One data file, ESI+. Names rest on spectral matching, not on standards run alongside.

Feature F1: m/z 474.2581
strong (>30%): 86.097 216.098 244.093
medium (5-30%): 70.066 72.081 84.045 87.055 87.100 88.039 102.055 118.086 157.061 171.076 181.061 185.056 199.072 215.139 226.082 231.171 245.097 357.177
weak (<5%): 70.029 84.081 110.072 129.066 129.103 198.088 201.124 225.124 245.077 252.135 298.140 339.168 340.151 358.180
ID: C20H36N5O8+; most likely C20H35N5O8 as [M+H]+. No structure assigned. Class: Polypeptides. Retention time: 2.2 min.
Structure candidates for C20H35N5O8 [M+H]+, most likely first: CC(C)CC(NC(=O)C(CCC(=O)O)NC(=O)C(N)CC(N)=O)C(=O)NC(C(=O)O)C(C)C (in silico): 0.10; CCC(C)C(NC(=O)C(CCC(=O)O)NC(=O)C(N)CC(N)=O)C(=O)NC(C(=O)O)C(C)C (in silico): 0.03; other: 0.87
Peak assignments: 70.066 = C4H8N+; 72.081 = C4H10N+; 84.045 = C4H6NO+; 86.097 = C5H12N+; 87.055 = C3H7N2O+; 88.039 = C3H6NO2+; 102.055 = C4H8NO2+; 118.086 = C5H12NO2+; 157.061 = C6H9N2O3+; 171.076 = C7H11N2O3+; 181.061 = C8H9N2O3+; 185.056 = C7H9N2O4+; 199.072 = C8H11N2O4+; 201.124 = C9H17N2O3+; 215.139 = C10H19N2O3+; 216.098 = C8H14N3O4+; 225.124 = C11H17N2O3+; 226.082 = C9H12N3O4+; 231.171 = C11H23N2O3+; 244.093 = C9H14N3O5+; 298.140 = C13H20N3O5+; 340.151 = C15H22N3O6+; 357.177 = C15H25N4O6+

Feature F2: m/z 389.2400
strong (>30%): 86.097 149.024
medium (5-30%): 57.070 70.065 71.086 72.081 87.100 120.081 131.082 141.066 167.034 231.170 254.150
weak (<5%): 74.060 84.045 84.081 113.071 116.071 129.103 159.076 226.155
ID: C17H33N4O6+; most likely C17H32N4O6 as [M+H]+. No structure assigned. Retention time: 2.2 min.
Peak assignments: 57.070 = C4H9+; 70.065 = C4H8N+; 71.086 = C5H11+; 72.081 = C4H10N+; 74.060 = C3H8NO+; 84.081 = C5H10N+; 86.097 = C5H12N+; 120.081 = C8H10N+; 131.082 = C5H11N2O2+; 141.066 = C6H9N2O2+; 149.024 = C8H5O3+; 159.076 = C6H11N2O3+; 167.034 = C8H7O4+; 231.170 = C11H23N2O3+; 254.150 = C12H20N3O3+

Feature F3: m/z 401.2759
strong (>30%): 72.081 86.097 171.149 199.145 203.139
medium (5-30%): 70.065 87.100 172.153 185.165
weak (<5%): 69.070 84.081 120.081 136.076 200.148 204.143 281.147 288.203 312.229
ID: C19H37N4O5+; most likely C19H36N4O5 as [M+H]+. No structure assigned. Retention time: 2.2 min.
Structure candidates for C19H36N4O5 [M+H]+, most likely first: CCC(C)C(NC(=O)C(NC(=O)C(N)C(C)C)C(C)C)C(=O)NC(C)C(=O)O: 0.13; CCC(C)C(NC(=O)C(C)NC(=O)C(NC(=O)C(N)C(C)C)C(C)C)C(=O)O (in silico): 0.06; CC(C)CC(NC(=O)C(C)NC(=O)C(NC(=O)C(N)C(C)C)C(C)C)C(=O)O (in silico): 0.05; other: 0.76
Peak assignments: 70.065 = C4H8N+; 72.081 = C4H10N+; 86.097 = C5H12N+; 120.081 = C8H10N+; 171.149 = C9H19N2O+; 185.165 = C10H21N2O+; 199.145 = C10H19N2O2+; 203.139 = C9H19N2O3+

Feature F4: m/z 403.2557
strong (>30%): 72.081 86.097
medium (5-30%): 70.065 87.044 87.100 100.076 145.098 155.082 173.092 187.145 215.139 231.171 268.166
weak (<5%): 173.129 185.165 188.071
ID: C18H35N4O6+; most likely C18H34N4O6 as [M+H]+. No structure assigned. Retention time: 2.3 min.
Peak assignments: 70.065 = C4H8N+; 72.081 = C4H10N+; 86.097 = C5H12N+; 87.044 = C4H7O2+; 100.076 = C5H10NO+; 145.098 = C6H13N2O2+; 155.082 = C7H11N2O2+; 173.092 = C7H13N2O3+; 187.145 = C9H19N2O2+; 215.139 = C10H19N2O3+; 231.171 = C11H23N2O3+; 268.166 = C13H22N3O3+

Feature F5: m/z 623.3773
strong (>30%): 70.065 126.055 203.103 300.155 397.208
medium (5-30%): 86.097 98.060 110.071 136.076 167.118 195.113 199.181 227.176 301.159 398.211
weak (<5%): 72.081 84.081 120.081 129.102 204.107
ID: C30H51N6O8+; most likely C30H50N6O8 as [M+H]+. No structure assigned. Class: Polypeptides. Retention time: 2.4 min.
Peak assignments: 70.065 = C4H8N+; 72.081 = C4H10N+; 86.097 = C5H12N+; 98.060 = C5H8NO+; 110.071 = C5H8N3+; 120.081 = C8H10N+; 126.055 = C6H8NO2+; 129.102 = C6H13N2O+; 136.076 = C8H10NO+; 167.118 = C9H15N2O+; 195.113 = C10H15N2O2+; 199.181 = C11H23N2O+; 203.103 = C8H15N2O4+; 227.176 = C12H23N2O2+; 300.155 = C13H22N3O5+; 397.208 = C18H29N4O6+

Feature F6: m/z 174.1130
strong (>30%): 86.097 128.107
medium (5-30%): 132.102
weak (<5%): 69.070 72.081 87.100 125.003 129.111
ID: Putatively N-acetyl-l-leucine (C8H15NO3, [M+H]+): CC(=O)NC(CC(C)C)C(=O)O Could also be N-Acetyl-D-allo-isoleucine (CCC(C)C(N=C(C)O)C(=O)O). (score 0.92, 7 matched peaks). Retention time: 2.3 min.
Peak assignments: 86.097 = C5H12N+ (loss of C3H4O3); 128.107 = C7H14NO+ (loss of CH2O2); 132.102 = C6H14NO2+ (loss of C2H2O)

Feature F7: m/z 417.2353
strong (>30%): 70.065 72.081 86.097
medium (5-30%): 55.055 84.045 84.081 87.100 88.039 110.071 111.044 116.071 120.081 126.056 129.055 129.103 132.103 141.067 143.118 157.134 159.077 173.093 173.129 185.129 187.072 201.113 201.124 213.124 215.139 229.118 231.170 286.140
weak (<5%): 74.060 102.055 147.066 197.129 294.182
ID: C18H33N4O7+; most likely C18H32N4O7 as [M+H]+. No structure assigned. Retention time: 2.3 min.
Peak assignments: 55.055 = C4H7+; 70.065 = C4H8N+; 72.081 = C4H10N+; 74.060 = C3H8NO+; 84.045 = C4H6NO+; 84.081 = C5H10N+; 86.097 = C5H12N+; 88.039 = C3H6NO2+; 102.055 = C4H8NO2+; 110.071 = C5H8N3+; 111.044 = C6H7O2+; 116.071 = C5H10NO2+; 120.081 = C8H10N+; 126.056 = C6H8NO2+; 129.055 = C6H9O3+; 129.103 = C6H13N2O+; 132.103 = C6H14NO2+; 141.067 = C6H9N2O2+; 143.118 = C7H15N2O+; 147.066 = C6H11O4+; 157.134 = C8H17N2O+; 159.077 = C6H11N2O3+; 173.093 = C7H13N2O3+; 173.129 = C8H17N2O2+; 185.129 = C9H17N2O2+; 187.072 = C7H11N2O4+; 197.129 = C10H17N2O2+; 201.113 = C10H17O4+; 201.124 = C9H17N2O3+; 213.124 = C10H17N2O3+; 215.139 = C10H19N2O3+; 229.118 = C10H17N2O4+; 231.170 = C11H23N2O3+; 286.140 = C12H20N3O5+; 294.182 = C15H24N3O3+

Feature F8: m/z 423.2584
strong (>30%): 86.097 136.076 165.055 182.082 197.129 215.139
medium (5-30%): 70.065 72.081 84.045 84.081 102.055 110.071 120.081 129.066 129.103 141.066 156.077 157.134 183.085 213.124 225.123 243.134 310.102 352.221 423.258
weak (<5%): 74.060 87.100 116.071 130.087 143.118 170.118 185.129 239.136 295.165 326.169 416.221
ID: C19H36N4NaO5+; most likely C19H36N4O5 as [M+Na]+. No structure assigned. This ion alone may not settle the call. Retention time: 2.2 min.
Peak assignments: 70.065 = C4H8N+; 72.081 = C4H10N+; 84.045 = C4H6NO+; 84.081 = C5H10N+; 86.097 = C5H12N+; 102.055 = C4H8NO2+; 110.071 = C5H8N3+; 120.081 = C8H10N+; 129.066 = C5H9N2O2+; 129.103 = C6H13N2O+; 136.076 = C8H10NO+; 141.066 = C6H9N2O2+; 143.118 = C7H15N2O+; 156.077 = C6H10N3O2+; 157.134 = C8H17N2O+; 165.055 = C9H9O3+; 170.118 = C9H16NO2+; 182.082 = C9H12NO3+; 197.129 = C10H17N2O2+; 213.124 = C10H17N2O3+; 215.139 = C10H19N2O3+; 225.123 = C11H17N2O3+; 243.134 = C11H19N2O4+; 352.221 = C16H31N3NaO4+ (loss of C3H5NO); 423.258 = C19H36N4NaO5+ (precursor)

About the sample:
Sample origin: Homo sapiens
Acquired on: Q Exactive
Study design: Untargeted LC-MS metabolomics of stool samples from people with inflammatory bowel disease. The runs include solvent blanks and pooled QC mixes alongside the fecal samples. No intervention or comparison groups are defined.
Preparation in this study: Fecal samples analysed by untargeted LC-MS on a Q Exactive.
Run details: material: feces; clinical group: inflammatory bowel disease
Project: IBD Stool Samples Metabolomics
